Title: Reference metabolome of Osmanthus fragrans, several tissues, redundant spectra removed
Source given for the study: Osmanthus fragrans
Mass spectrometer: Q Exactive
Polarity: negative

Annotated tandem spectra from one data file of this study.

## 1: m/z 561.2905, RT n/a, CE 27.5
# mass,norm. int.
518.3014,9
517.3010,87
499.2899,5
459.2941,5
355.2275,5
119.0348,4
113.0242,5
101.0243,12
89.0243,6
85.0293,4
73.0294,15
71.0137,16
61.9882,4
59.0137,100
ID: C27H45O12-; most likely C27H46O12 as [M-H]-. No structure assigned. Estimated probability 0.97.
Annotated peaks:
  113.0242 C5H5O3-
  101.0243 C4H5O3-
  89.0243 C3H5O3-
  85.0293 C4H5O2-
  73.0294 C3H5O2-
  71.0137 C3H3O2-
  59.0137 C2H3O2-

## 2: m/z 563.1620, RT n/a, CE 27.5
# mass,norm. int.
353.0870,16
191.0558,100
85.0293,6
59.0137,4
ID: The ion is C23H31O16-. Likely class: Organooxygen compounds. Estimated probability 0.90.
Chance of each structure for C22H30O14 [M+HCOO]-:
  O=C(C=Cc1ccc(O)c(O)c1)OC1CC(O)(C(=O)OCC(O)C(O)C(O)C(O)CO)CC(O)C1O (16%)
  not listed (84%)
Annotated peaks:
  191.0558 C7H11O6-
  85.0293 C4H5O2-

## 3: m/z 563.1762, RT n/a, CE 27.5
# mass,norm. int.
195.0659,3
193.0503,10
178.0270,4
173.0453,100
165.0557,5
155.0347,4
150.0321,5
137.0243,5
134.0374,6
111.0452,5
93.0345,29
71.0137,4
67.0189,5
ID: C27H31O13-; most likely C27H32O13 as [M-H]-. No structure assigned. Estimated probability 0.99.
Annotated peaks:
  193.0503 C10H9O4-
  173.0453 C7H9O5-
  165.0557 C9H9O3-
  137.0243 C7H5O3-
  111.0452 C6H7O2-
  93.0345 C6H5O-
  67.0189 C4H3O-

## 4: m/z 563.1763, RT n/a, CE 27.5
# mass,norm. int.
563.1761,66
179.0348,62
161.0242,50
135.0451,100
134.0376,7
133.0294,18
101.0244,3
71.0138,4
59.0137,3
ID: C27H31O13-; most likely C27H32O13 as [M-H]-. No structure assigned. Likely class: Cinnamic acids and derivatives. Estimated probability 1.00.
Annotated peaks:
  563.1761 C27H31O13- precursor
  179.0348 C9H7O4-
  161.0242 C9H5O3-
  135.0451 C8H7O2-
  133.0294 C8H5O2-

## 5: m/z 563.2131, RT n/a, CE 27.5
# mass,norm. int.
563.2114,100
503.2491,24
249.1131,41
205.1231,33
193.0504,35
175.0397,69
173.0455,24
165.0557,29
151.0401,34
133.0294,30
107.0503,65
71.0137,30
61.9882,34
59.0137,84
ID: The ion is C28H35O12-. Estimated probability 0.99.
Annotated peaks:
  563.2114 C28H35O12- precursor
  249.1131 C14H17O4-
  205.1231 C13H17O2-
  193.0504 C10H9O4-
  175.0397 C10H7O3-
  173.0455 C7H9O5-
  165.0557 C9H9O3-
  151.0401 C8H7O3-
  133.0294 C8H5O2-
  107.0503 C7H7O-
  71.0137 C3H3O2-
  59.0137 C2H3O2-

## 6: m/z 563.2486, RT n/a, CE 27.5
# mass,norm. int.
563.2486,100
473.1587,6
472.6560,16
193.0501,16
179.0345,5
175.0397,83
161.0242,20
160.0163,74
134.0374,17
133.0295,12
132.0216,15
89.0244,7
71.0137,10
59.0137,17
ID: C29H39O11-; most likely C29H40O11 as [M-H]-. No structure assigned. Estimated probability 0.97.
Annotated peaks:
  563.2486 C29H39O11- precursor
  193.0501 C10H9O4-
  179.0345 C9H7O4-
  175.0397 C10H7O3-
  161.0242 C9H5O3-
  134.0374 C8H6O2-•
  133.0295 C8H5O2-
  89.0244 C3H5O3-
  71.0137 C3H3O2-
  59.0137 C2H3O2-

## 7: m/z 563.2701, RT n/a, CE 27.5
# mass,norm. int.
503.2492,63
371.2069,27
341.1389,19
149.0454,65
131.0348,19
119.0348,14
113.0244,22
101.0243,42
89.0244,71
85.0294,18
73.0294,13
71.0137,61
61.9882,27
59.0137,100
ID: The ion is C26H43O13-. Estimated probability 0.99.
Annotated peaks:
  149.0454 C5H9O5-
  131.0348 C5H7O4-
  119.0348 C4H7O4-
  113.0244 C5H5O3-
  101.0243 C4H5O3-
  89.0244 C3H5O3-
  85.0294 C4H5O2-
  73.0294 C3H5O2-
  71.0137 C3H3O2-
  59.0137 C2H3O2-

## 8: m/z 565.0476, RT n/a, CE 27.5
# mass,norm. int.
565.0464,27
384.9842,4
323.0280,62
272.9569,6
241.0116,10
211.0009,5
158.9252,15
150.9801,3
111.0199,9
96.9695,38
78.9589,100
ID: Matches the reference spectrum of Uridine diphosphate glucose. Formula C15H24N2O17P2, ion [M-H]-, structure O=c1ccn(C2OC(COP(=O)(O)OP(=O)(O)OC3OC(CO)C(O)C(O)C3O)C(O)C2O)c(=O)[nH]1. A positional isomer or stereoisomer could give the same spectrum. Class: Nucleosides, nucleotides, and analogues / Pyrimidine nucleotides.
Annotated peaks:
  565.0464 C15H23N2O17P2- precursor
  384.9842 C9H11N2O11P2- (C6H12O6 lost)
  323.0280 C13H9NO9-•
  150.9801 C3H4O5P-
  111.0199 C4H3N2O2-
  96.9695 H2O4P-
  78.9589 O3P-

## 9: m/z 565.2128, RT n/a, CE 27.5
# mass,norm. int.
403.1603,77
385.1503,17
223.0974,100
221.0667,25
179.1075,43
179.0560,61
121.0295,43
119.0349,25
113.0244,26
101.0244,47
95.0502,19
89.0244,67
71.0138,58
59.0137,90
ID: C24H37O15-; most likely C24H38O15 as [M-H]-. No structure assigned. Estimated probability 0.96.
Annotated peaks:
  385.1503 C18H25O9- (C6H12O6 lost)
  223.0974 C12H15O4-
  221.0667 C8H13O7-
  179.1075 C11H15O2-
  179.0560 C6H11O6-
  121.0295 C7H5O2-
  119.0349 C4H7O4-
  113.0244 C5H5O3-
  101.0244 C4H5O3-
  95.0502 C6H7O-
  89.0244 C3H5O3-
  71.0138 C3H3O2-
  59.0137 C2H3O2-

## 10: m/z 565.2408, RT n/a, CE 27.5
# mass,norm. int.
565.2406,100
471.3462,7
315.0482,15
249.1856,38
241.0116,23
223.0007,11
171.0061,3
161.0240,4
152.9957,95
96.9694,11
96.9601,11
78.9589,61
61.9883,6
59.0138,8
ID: Level 3: LPI 16:3 | C25H43O12P | [M-H]-.
Annotated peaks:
  565.2406 C25H42O12P- precursor
  241.0116 C6H10O8P-
  152.9957 C3H6O5P-
  96.9694 H2O4P-
  78.9589 O3P-
  59.0138 C2H3O2-

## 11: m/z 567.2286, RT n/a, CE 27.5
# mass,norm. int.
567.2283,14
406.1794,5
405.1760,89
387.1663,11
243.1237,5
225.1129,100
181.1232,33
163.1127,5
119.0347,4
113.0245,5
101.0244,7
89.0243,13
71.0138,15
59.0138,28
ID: C24H39O15-; most likely C24H40O15 as [M-H]-. No structure assigned. Estimated probability 0.99.
Annotated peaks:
  567.2283 C24H39O15- precursor
  387.1663 C18H27O9- (C6H12O6 lost)
  243.1237 C12H19O5-
  225.1129 C12H17O4-
  181.1232 C11H17O2-
  163.1127 C11H15O-
  119.0347 C4H7O4-
  113.0245 C5H5O3-
  101.0244 C4H5O3-
  89.0243 C3H5O3-
  71.0138 C3H3O2-
  59.0138 C2H3O2-

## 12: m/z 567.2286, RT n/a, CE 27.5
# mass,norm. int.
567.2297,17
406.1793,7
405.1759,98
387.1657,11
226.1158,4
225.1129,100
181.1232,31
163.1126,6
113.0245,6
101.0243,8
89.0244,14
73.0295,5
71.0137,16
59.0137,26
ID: C24H39O15-; most likely C24H40O15 as [M-H]-. No structure assigned. Estimated probability 0.99.
Annotated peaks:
  567.2297 C24H39O15- precursor
  387.1657 C18H27O9- (C6H12O6 lost)
  225.1129 C12H17O4-
  181.1232 C11H17O2-
  163.1126 C11H15O-
  113.0245 C5H5O3-
  101.0243 C4H5O3-
  89.0244 C3H5O3-
  73.0295 C3H5O2-
  71.0137 C3H3O2-
  59.0137 C2H3O2-

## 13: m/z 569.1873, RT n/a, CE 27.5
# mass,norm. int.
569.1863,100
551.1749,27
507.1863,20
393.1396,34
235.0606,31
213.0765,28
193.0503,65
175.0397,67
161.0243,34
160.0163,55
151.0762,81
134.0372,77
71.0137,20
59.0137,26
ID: C26H33O14-; most likely C26H34O14 as [M-H]-. No structure assigned. Likely class: Prenol lipids. Estimated probability 1.00.
Annotated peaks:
  569.1863 C26H33O14- precursor
  213.0765 C10H13O5-
  193.0503 C10H9O4-
  175.0397 C10H7O3-
  161.0243 C9H5O3-
  151.0762 C9H11O2-
  134.0372 C8H6O2-•
  71.0137 C3H3O2-
  59.0137 C2H3O2-

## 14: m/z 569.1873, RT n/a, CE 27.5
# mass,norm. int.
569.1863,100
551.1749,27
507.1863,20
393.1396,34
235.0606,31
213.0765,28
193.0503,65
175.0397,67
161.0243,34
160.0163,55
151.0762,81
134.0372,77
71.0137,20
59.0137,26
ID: C26H33O14-; most likely C26H34O14 as [M-H]-. No structure assigned. Likely class: Prenol lipids. Estimated probability 1.00.
Annotated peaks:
  569.1863 C26H33O14- precursor
  213.0765 C10H13O5-
  193.0503 C10H9O4-
  175.0397 C10H7O3-
  161.0243 C9H5O3-
  151.0762 C9H11O2-
  134.0372 C8H6O2-•
  71.0137 C3H3O2-
  59.0137 C2H3O2-

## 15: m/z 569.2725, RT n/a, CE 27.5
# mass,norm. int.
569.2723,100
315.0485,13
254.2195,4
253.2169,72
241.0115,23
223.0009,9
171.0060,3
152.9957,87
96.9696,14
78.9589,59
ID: Fragments are those of a lysophosphatidylinositol. Mass fits LPI 16:1, C25H47O12P, as [M-H]-. Double-bond position and branching are not determined.
Annotated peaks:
  569.2723 C25H46O12P- precursor
  315.0485 C9H16O10P-
  241.0115 C6H10O8P-
  223.0009 C6H8O7P-
  152.9957 C3H6O5P-
  96.9696 H2O4P-
  78.9589 O3P-

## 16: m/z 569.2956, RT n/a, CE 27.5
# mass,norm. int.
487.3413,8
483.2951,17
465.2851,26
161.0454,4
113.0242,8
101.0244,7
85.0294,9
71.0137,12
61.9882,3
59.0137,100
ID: Level 2: C29H46O11 | [M-H]- | CC(=CCOC(=O)CC(=O)O)CCC1C(=C)C(OC2OC(CO)C(O)C(O)C2O)CC2C(C)(C)C(O)CCC12C Isomers are not excluded. Belongs to Lipids and lipid-like molecules > Prenol lipids.
Annotated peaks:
  161.0454 C6H9O5-
  113.0242 C5H5O3-
  101.0244 C4H5O3-
  85.0294 C4H5O2-
  71.0137 C3H3O2-
  59.0137 C2H3O2-

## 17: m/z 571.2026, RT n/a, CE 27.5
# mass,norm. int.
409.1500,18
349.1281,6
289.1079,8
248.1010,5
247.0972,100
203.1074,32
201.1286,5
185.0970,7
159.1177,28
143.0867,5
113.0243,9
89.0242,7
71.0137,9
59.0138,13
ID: C26H35O14-; most likely C26H36O14 as [M-H]-. No structure assigned. Estimated probability 0.97.
Annotated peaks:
  409.1500 C20H25O9- (C6H10O5 lost)
  289.1079 C16H17O5-
  247.0972 C14H15O4-
  203.1074 C13H15O2-
  201.1286 C14H17O-
  185.0970 C13H13O-
  159.1177 C12H15-
  143.0867 C11H11-
  113.0243 C5H5O3-
  89.0242 C3H5O3-
  71.0137 C3H3O2-
  59.0138 C2H3O2-

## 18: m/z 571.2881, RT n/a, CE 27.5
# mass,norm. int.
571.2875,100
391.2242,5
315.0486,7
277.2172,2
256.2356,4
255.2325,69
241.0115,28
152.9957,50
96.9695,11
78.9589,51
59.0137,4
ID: [M-H]- of LPI 16:0, C25H49O12P (rule-based lipid annotation). Branching and the place of the chain on the backbone are not determined.
Annotated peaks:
  571.2875 C25H48O12P- precursor
  315.0486 C9H16O10P-
  241.0115 C6H10O8P-
  152.9957 C3H6O5P-
  96.9695 H2O4P-
  78.9589 O3P-
  59.0137 C2H3O2-

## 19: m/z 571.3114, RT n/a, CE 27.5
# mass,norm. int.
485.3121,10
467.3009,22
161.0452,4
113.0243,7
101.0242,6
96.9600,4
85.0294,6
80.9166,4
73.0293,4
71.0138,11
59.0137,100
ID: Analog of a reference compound (C=C1C(OC2OC(CO)C(O)C(O)C2O)CC2C(C)(C)C(O)CCC2(C)C1CCC(C)=CCOC(=O)CC(=O)O); mass difference +2.0157, +H2. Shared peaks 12, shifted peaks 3. That gives C29H48O11 ([M-H]-).
Annotated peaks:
  485.3121 C26H45O8- (C3H2O3 lost)
  161.0452 C6H9O5-
  113.0243 C5H5O3-
  101.0242 C4H5O3-
  85.0294 C4H5O2-
  73.0293 C3H5O2-
  71.0138 C3H3O2-
  59.0137 C2H3O2-

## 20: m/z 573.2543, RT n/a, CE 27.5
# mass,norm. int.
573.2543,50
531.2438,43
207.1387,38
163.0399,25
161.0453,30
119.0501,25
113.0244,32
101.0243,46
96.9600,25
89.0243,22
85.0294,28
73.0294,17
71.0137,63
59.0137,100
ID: C27H41O13-; most likely C27H42O13 as [M-H]-. No structure assigned. Estimated probability 0.96.
Annotated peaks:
  573.2543 C27H41O13- precursor
  207.1387 C13H19O2-
  163.0399 C9H7O3-
  161.0453 C6H9O5-
  119.0501 C8H7O-
  113.0244 C5H5O3-
  101.0243 C4H5O3-
  89.0243 C3H5O3-
  85.0294 C4H5O2-
  73.0294 C3H5O2-
  71.0137 C3H3O2-
  59.0137 C2H3O2-

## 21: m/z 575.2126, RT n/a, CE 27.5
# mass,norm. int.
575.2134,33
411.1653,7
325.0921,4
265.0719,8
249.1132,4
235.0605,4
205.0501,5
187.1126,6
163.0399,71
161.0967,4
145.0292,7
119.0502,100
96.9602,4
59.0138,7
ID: C29H35O12-; most likely C29H36O12 as [M-H]-. No structure assigned. Estimated probability 0.95.
Annotated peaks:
  575.2134 C29H35O12- precursor
  265.0719 C13H13O6-
  249.1132 C14H17O4-
  187.1126 C13H15O-
  163.0399 C9H7O3-
  161.0967 C11H13O-
  145.0292 C9H5O2-
  119.0502 C8H7O-
  59.0138 C2H3O2-

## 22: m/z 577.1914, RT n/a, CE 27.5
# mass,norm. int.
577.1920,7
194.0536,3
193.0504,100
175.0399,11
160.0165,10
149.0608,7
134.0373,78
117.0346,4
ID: C28H33O13-; most likely C28H34O13 as [M-H]-. No structure assigned. Likely class: Cinnamic acids and derivatives. Estimated probability 0.99.
Annotated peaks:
  577.1920 C28H33O13- precursor
  193.0504 C10H9O4-
  175.0399 C10H7O3-
  149.0608 C9H9O2-
  134.0373 C8H6O2-•
  117.0346 C8H5O-

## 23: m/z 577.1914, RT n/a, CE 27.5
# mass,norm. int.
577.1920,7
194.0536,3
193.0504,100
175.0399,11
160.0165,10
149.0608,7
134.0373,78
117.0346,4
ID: C28H33O13-; most likely C28H34O13 as [M-H]-. No structure assigned. Likely class: Cinnamic acids and derivatives. Estimated probability 0.99.
Annotated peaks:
  577.1920 C28H33O13- precursor
  193.0504 C10H9O4-
  175.0399 C10H7O3-
  149.0608 C9H9O2-
  134.0373 C8H6O2-•
  117.0346 C8H5O-

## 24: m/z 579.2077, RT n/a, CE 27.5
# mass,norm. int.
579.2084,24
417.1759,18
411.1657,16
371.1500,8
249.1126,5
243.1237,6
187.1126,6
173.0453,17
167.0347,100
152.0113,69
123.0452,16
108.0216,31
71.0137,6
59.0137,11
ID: C28H35O13-; most likely C28H36O13 as [M-H]-. No structure assigned. Estimated probability 0.95.
Annotated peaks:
  579.2084 C28H35O13- precursor
  411.1657 C20H27O9- (C8H8O4 lost)
  371.1500 C21H23O6-
  243.1237 C12H19O5-
  187.1126 C13H15O-
  173.0453 C7H9O5-
  167.0347 C8H7O4-
  152.0113 C7H4O4-•
  123.0452 C7H7O2-
  108.0216 C6H4O2-•
  71.0137 C3H3O2-
  59.0137 C2H3O2-

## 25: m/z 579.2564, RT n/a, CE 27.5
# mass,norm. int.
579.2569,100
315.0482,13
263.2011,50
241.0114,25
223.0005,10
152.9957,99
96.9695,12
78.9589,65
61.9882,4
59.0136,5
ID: LPI 17:3, C26H45O12P, [M-H]-; lysophosphatidylinositol by its class-specific fragments.
Annotated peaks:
  579.2569 C26H44O12P- precursor
  152.9957 C3H6O5P-
  96.9695 H2O4P-
  78.9589 O3P-
  59.0136 C2H3O2-

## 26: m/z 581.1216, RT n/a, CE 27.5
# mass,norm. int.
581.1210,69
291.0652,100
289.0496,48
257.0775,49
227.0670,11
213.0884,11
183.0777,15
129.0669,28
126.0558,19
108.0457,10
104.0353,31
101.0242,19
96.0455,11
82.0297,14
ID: C21H22FN8O9S- fits the precursor and fragments; [M-H]- of C21H23FN8O9S. Structure not assigned.
Annotated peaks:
  581.1210 C21H22FN8O9S- precursor
  129.0669 C5H9N2O2-
  126.0558 C6H8NO2-
  108.0457 C6H6NO-
  104.0353 C3H6NO3-
  101.0242 C4H5O3-
  96.0455 C5H6NO-
  82.0297 C4H4NO-

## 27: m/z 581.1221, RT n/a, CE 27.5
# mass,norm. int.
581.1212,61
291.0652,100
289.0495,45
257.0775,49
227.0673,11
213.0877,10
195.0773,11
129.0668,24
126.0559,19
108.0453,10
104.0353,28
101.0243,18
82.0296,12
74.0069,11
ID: Ion C21H22FN8O9S-; neutral C21H23FN8O9S, RDBE 14; structure open.
Annotated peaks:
  581.1212 C21H22FN8O9S- precursor
  129.0668 C5H9N2O2-
  126.0559 C6H8NO2-
  108.0453 C6H6NO-
  104.0353 C3H6NO3-
  101.0243 C4H5O3-
  82.0296 C4H4NO-
  74.0069 C2H4NS-

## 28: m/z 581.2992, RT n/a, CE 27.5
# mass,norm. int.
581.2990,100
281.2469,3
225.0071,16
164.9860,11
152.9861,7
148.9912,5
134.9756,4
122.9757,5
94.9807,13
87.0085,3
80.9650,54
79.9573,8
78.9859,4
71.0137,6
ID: C27H49O11S-; most likely C27H50O11S as [M-H]-. No structure assigned. Likely class: Glycerolipids. Estimated probability 0.99.
Annotated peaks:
  581.2990 C27H49O11S- precursor
  225.0071 C6H9O7S-
  164.9860 C4H5O5S-
  152.9861 C3H5O5S-
  148.9912 C4H5O4S-
  134.9756 C3H3O4S-
  122.9757 C2H3O4S-
  94.9807 CH3O3S-
  87.0085 C3H3O3-
  80.9650 HO3S-
  78.9859 CH3O2S-
  71.0137 C3H3O2-

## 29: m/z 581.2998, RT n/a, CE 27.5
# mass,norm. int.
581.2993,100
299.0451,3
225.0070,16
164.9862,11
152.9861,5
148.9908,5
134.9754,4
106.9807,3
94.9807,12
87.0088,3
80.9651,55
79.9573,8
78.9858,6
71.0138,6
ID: C27H49O11S-; most likely C27H50O11S as [M-H]-. No structure assigned. Likely class: Glycerolipids. Estimated probability 0.99.
Annotated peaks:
  581.2993 C27H49O11S- precursor
  299.0451 C9H15O9S-
  225.0070 C6H9O7S-
  164.9862 C4H5O5S-
  152.9861 C3H5O5S-
  148.9908 C4H5O4S-
  134.9754 C3H3O4S-
  106.9807 C2H3O3S-
  94.9807 CH3O3S-
  87.0088 C3H3O3-
  80.9651 HO3S-
  78.9858 CH3O2S-
  71.0138 C3H3O2-

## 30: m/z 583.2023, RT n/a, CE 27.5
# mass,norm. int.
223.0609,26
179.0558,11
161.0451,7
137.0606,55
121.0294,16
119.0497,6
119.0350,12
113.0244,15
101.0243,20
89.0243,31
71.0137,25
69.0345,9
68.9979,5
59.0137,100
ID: The ion is C27H35O14-. Estimated probability 0.98.
Annotated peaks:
  223.0609 C11H11O5-
  179.0558 C6H11O6-
  161.0451 C6H9O5-
  137.0606 C8H9O2-
  121.0294 C7H5O2-
  119.0497 C8H7O-
  119.0350 C4H7O4-
  113.0244 C5H5O3-
  101.0243 C4H5O3-
  89.0243 C3H5O3-
  71.0137 C3H3O2-
  69.0345 C4H5O-
  68.9979 C3HO2-
  59.0137 C2H3O2-

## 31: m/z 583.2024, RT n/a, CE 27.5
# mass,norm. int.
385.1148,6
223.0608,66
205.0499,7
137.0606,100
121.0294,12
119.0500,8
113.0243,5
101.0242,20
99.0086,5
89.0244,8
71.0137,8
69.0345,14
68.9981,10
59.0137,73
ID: The ion is C27H35O14-. Estimated probability 0.98.
Annotated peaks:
  385.1148 C17H21O10- (C10H14O4 lost)
  223.0608 C11H11O5-
  137.0606 C8H9O2-
  121.0294 C7H5O2-
  119.0500 C8H7O-
  113.0243 C5H5O3-
  101.0242 C4H5O3-
  99.0086 C4H3O3-
  89.0244 C3H5O3-
  71.0137 C3H3O2-
  69.0345 C4H5O-
  68.9981 C3HO2-
  59.0137 C2H3O2-

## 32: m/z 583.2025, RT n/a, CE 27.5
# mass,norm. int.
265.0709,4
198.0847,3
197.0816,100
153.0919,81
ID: Level 4: C27H27F3N8O4 | [M-H]-.

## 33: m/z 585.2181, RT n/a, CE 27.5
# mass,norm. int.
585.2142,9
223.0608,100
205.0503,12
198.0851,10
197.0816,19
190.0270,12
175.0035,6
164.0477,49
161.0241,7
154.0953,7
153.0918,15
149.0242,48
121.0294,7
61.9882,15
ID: The ion is C27H37O14-. Estimated probability 0.99.
Annotated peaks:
  585.2142 C27H37O14- precursor
  223.0608 C11H11O5-
  205.0503 C11H9O4-
  197.0816 C10H13O4-
  190.0270 C10H6O4-•
  164.0477 C9H8O3-•
  161.0241 C9H5O3-
  153.0918 C9H13O2-
  149.0242 C8H5O3-
  121.0294 C7H5O2-
